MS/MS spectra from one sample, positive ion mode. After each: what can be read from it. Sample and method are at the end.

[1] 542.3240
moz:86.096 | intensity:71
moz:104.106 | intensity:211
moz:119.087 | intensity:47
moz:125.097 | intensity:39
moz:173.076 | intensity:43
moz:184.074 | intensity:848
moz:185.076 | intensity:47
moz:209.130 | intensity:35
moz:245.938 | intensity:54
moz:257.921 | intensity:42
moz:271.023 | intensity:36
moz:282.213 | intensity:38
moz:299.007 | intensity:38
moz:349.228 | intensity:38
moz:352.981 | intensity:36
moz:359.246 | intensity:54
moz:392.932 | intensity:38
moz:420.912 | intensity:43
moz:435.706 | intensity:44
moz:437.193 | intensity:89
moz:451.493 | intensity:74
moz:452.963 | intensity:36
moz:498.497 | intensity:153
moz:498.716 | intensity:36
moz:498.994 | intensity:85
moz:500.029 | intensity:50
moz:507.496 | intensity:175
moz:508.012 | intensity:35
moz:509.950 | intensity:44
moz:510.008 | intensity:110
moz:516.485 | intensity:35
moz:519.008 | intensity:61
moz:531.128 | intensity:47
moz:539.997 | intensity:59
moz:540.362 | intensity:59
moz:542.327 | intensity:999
Fragments are those of a lysophosphatidylcholine. Mass fits LPC 20:5, C28H48NO7P, as [M+H]+. The chain is known only by its carbons and double bonds. RT = 3.5 min.
Peak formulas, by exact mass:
m/z 542.327 precursor
m/z 209.130 C9H22O3P+
m/z 184.074 C5H15NO4P+
m/z 125.097 C8H13O+

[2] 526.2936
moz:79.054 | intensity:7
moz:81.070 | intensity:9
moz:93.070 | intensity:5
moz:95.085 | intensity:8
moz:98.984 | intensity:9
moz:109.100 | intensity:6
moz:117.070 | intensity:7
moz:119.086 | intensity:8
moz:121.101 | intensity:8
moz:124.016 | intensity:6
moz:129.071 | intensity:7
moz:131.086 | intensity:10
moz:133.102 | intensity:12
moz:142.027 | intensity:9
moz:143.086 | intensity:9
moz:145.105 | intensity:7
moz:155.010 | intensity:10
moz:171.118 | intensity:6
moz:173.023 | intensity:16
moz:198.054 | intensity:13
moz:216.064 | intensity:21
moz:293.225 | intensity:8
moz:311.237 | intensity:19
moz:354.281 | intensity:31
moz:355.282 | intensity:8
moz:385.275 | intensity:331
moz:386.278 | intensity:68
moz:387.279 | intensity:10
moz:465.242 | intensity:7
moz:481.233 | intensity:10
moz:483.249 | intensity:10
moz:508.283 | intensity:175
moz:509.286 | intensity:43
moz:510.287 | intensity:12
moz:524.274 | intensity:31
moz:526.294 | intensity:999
Level 3: LPE 22:6 | C27H44NO7P | [M+H]+. Double-bond position and branching are not determined. RT = 3.8 min.
Peak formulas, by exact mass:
m/z 526.294 precursor
m/z 508.283 C27H43NO6P+
m/z 385.275 C25H37O3+
m/z 354.281 C24H36NO+
m/z 311.237 C22H31O+
m/z 216.064 C5H15NO6P+

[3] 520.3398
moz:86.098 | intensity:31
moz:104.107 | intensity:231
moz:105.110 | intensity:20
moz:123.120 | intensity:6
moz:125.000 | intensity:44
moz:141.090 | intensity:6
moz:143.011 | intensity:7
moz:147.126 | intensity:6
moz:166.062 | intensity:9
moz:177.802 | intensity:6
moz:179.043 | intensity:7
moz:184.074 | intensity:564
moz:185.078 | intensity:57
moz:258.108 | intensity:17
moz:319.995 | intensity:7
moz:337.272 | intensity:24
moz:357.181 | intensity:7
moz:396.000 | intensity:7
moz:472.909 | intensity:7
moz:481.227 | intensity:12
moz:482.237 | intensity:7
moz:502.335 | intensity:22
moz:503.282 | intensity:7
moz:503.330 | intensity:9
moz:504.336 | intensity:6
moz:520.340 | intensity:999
Level 3: LPC 18:2 | C26H50NO7P | [M+H]+. Double-bond position and branching are not determined. RT = 3.8 min.
Peak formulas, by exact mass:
m/z 520.340 precursor
m/z 184.074 C5H15NO4P+
m/z 125.000 C2H6O4P+
m/z 104.107 C5H14NO+

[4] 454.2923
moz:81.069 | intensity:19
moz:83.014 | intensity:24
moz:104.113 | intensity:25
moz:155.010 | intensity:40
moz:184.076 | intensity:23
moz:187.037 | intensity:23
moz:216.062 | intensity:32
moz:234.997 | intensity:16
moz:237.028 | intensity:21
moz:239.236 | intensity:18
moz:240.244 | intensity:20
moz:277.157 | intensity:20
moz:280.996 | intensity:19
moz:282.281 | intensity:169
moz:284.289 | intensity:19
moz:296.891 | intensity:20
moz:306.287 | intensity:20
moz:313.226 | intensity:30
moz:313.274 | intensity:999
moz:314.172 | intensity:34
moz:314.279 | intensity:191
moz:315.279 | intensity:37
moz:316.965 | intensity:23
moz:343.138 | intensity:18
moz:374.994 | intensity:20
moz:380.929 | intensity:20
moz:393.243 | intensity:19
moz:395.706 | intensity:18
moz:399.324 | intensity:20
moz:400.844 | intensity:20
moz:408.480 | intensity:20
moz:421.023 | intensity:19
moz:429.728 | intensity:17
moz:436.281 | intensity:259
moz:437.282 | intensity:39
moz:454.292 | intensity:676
Lipid: LPE 16:0 (C21H44NO7P, [M+H]+). RT = 4.0 min.
Peak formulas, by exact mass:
m/z 454.292 precursor
m/z 436.281 C21H43NO6P+
m/z 313.274 C19H37O3+
m/z 282.281 C18H36NO+

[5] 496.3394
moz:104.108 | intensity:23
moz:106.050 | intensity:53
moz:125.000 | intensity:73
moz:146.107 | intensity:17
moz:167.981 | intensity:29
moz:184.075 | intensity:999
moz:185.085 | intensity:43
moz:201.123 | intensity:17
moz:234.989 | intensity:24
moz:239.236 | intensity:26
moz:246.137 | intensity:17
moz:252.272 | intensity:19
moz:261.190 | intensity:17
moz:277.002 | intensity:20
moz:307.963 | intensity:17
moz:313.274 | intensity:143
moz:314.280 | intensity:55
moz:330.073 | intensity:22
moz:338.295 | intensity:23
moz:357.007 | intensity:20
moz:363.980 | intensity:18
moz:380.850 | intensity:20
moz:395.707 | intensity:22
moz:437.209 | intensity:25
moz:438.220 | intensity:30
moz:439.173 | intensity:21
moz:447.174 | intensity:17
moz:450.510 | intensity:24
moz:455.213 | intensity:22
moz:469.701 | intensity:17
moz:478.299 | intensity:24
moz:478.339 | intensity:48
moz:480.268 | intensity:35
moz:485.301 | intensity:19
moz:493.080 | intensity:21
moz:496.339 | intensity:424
Fragments are those of a lysophosphatidylcholine. Mass fits LPC 16:0, C24H50NO7P, as [M+H]+. RT = 4.0 min.
Peak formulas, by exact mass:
m/z 496.339 precursor
m/z 313.274 C19H37O3+
m/z 125.000 C2H6O4P+
m/z 106.050 C3H8NO3+

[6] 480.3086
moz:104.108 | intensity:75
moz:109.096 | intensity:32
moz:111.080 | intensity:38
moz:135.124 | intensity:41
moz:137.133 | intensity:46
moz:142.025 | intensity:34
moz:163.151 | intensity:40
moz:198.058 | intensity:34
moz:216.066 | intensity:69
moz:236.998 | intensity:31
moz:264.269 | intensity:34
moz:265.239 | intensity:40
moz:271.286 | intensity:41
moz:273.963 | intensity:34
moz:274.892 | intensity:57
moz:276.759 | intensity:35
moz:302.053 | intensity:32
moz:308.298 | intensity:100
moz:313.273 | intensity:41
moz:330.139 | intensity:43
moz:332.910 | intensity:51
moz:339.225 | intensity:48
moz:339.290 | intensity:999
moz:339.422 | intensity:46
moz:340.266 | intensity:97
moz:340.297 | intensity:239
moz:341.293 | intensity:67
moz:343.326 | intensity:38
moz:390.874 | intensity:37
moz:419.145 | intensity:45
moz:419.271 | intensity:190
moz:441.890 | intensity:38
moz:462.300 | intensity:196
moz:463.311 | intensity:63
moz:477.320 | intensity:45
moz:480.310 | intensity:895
[M+H]+ of LPE 18:1, C23H46NO7P (rule-based lipid annotation). RT = 4.2 min.
Peak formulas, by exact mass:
m/z 480.310 precursor
m/z 462.300 C23H45NO6P+
m/z 339.290 C21H39O3+
m/z 313.273 C19H37O3+
m/z 137.133 C10H17+

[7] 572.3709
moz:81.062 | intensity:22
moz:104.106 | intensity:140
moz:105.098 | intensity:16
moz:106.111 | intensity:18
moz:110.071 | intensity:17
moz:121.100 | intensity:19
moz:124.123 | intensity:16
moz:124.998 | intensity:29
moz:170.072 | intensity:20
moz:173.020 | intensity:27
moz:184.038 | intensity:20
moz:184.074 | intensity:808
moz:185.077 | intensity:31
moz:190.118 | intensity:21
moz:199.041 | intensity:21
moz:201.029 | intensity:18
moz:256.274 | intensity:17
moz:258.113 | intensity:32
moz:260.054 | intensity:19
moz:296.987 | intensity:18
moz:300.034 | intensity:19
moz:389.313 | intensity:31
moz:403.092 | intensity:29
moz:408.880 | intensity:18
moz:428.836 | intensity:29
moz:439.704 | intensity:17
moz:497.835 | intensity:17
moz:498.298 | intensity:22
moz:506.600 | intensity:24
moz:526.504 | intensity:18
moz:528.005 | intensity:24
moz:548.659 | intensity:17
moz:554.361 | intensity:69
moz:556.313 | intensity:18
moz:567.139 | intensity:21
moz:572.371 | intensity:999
Level 3: LPC 22:4 | C30H54NO7P | [M+H]+. RT = 4.5 min.
Peak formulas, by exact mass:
m/z 572.371 precursor
m/z 554.361 C30H53NO6P+
m/z 258.113 C15H16NO3+
m/z 184.074 C5H15NO4P+

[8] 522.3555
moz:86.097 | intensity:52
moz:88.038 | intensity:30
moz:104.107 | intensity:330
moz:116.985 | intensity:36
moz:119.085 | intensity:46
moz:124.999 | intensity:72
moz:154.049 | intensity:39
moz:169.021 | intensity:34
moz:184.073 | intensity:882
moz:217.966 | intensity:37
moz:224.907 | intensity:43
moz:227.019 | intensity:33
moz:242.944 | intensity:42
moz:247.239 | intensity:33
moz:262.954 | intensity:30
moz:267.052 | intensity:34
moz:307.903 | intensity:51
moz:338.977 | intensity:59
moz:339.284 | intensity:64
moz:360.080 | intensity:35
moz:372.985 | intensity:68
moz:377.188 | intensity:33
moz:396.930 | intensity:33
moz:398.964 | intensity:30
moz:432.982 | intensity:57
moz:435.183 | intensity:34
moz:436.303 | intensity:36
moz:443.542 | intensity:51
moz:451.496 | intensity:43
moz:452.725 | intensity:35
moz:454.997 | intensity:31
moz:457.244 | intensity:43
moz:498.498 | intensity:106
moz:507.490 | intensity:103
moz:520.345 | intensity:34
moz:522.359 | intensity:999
Fragments are those of a lysophosphatidylcholine. Mass fits LPC 18:1, C26H52NO7P, as [M+H]+. Double-bond position and branching are not determined. RT = 4.5 min.
Peak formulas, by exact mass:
m/z 522.359 precursor
m/z 184.073 C5H15NO4P+
m/z 124.999 C2H6O4P+
m/z 104.107 C5H14NO+
m/z 86.097 C5H12N+

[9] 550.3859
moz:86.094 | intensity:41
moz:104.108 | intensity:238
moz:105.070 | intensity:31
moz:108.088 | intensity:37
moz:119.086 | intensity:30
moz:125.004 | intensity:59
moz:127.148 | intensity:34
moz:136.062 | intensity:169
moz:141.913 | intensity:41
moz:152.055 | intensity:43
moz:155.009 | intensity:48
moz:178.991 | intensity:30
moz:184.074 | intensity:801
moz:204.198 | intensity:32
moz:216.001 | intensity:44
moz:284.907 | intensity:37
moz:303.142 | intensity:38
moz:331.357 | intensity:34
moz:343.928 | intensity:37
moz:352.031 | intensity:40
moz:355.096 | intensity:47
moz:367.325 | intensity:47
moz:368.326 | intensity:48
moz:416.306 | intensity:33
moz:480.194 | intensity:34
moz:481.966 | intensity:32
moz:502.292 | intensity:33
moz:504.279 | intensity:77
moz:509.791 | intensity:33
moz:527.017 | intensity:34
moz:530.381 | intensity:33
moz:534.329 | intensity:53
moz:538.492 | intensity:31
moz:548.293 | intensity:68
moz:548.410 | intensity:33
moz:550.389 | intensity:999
Fragments are those of a lysophosphatidylcholine. Mass fits LPC 20:1, C28H56NO7P, as [M+H]+. RT = 5.3 min.
Peak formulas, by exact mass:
m/z 550.389 precursor
m/z 184.074 C5H15NO4P+
m/z 127.148 C9H19+
m/z 104.108 C5H14NO+

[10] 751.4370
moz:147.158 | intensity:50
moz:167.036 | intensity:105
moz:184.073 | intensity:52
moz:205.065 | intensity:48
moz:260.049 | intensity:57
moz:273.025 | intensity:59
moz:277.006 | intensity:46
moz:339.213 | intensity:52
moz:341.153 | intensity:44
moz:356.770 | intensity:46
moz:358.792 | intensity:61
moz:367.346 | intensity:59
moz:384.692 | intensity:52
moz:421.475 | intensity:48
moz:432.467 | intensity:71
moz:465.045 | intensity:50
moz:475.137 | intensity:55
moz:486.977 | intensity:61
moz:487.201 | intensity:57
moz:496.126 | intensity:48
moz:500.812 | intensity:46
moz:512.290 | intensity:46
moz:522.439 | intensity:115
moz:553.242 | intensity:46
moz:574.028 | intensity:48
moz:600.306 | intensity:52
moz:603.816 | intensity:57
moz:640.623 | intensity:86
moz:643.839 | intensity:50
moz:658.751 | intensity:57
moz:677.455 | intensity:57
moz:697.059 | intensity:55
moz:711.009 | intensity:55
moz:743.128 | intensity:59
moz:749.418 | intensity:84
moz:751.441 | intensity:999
No annotation. RT = 6.9 min

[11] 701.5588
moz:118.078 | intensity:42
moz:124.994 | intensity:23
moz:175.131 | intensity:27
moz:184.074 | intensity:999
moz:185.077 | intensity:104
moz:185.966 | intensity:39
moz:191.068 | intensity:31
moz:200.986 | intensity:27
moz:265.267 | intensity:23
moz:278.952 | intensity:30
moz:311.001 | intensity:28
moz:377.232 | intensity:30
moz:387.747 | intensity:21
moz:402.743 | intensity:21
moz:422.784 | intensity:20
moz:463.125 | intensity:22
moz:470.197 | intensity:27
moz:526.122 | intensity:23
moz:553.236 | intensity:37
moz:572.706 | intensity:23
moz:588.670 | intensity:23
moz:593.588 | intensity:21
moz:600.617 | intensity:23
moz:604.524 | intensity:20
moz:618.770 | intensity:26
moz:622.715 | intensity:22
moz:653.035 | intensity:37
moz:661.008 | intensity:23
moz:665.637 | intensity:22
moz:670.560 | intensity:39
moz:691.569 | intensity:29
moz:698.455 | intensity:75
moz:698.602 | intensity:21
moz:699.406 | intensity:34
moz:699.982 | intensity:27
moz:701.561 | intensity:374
sphingomyelin; SM 34:2;O2; C39H77N2O6P; [M+H]+. Only the total of carbons and double bonds is known. RT = 9.1 min.
Peak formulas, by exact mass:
m/z 701.561 precursor
m/z 184.074 C5H15NO4P+

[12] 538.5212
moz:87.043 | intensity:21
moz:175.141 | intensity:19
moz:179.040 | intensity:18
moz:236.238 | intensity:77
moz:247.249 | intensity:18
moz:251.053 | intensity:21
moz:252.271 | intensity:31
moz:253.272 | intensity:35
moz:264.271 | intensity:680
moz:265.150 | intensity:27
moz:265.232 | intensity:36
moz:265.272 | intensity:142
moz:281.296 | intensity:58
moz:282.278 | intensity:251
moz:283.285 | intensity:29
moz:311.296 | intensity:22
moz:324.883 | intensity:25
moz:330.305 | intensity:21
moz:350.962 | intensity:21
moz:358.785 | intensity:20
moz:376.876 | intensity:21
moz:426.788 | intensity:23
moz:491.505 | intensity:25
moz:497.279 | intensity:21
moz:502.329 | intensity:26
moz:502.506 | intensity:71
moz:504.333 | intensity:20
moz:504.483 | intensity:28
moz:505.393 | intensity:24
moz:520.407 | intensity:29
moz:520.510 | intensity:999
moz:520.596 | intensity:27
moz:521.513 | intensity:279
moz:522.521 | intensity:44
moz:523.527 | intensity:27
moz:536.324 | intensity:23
Lipid: Cer 18:1;O2/16:0 (C34H67NO3, [M+H]+). RT = 12.1 min.
Peak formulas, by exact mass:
m/z 520.510 C34H66NO2+
m/z 282.278 C18H36NO+
m/z 236.238 C16H30N+

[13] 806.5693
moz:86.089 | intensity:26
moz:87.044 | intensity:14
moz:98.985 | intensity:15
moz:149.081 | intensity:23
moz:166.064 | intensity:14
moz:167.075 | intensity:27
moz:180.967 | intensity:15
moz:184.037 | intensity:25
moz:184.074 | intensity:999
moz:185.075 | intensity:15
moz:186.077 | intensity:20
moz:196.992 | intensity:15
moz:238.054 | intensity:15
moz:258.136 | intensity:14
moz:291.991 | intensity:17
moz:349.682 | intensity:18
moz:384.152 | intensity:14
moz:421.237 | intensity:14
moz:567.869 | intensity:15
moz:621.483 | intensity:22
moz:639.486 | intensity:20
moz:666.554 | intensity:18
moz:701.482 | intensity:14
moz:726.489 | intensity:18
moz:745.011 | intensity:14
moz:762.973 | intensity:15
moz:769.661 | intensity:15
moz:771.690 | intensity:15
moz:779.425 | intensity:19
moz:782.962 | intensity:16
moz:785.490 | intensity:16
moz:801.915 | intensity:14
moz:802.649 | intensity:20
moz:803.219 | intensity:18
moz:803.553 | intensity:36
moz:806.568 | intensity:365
Lipid: PC 38:6 (C46H80NO8P, [M+H]+). RT = 13.1 min.
Peak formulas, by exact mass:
m/z 806.568 precursor
m/z 184.074 C5H15NO4P+

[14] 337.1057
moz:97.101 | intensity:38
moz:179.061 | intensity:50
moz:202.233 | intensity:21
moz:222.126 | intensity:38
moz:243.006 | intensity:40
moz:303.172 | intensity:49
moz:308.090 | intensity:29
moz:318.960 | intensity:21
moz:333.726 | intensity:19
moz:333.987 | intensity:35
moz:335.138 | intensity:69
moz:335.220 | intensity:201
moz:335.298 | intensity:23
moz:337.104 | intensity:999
Unknown. RT = 13.9 min

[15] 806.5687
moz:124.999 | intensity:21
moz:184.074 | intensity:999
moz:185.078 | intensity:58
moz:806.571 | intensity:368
C46H81NO8P+; most likely C46H80NO8P as [M+H]+. No structure assigned. Class: Glycerophospholipids. (p = 0.94). RT = 14.6 min.
Peak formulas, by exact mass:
m/z 806.571 precursor
m/z 184.074 C5H15NO4P+

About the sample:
Organism: Mus musculus
MS platform: Bruker impact HD (Q-TOF)
Preparation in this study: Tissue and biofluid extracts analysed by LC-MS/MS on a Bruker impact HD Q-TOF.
Time: embryonic day 17.5
Material: maternal brain
Treatment: saline (vehicle control)
Title: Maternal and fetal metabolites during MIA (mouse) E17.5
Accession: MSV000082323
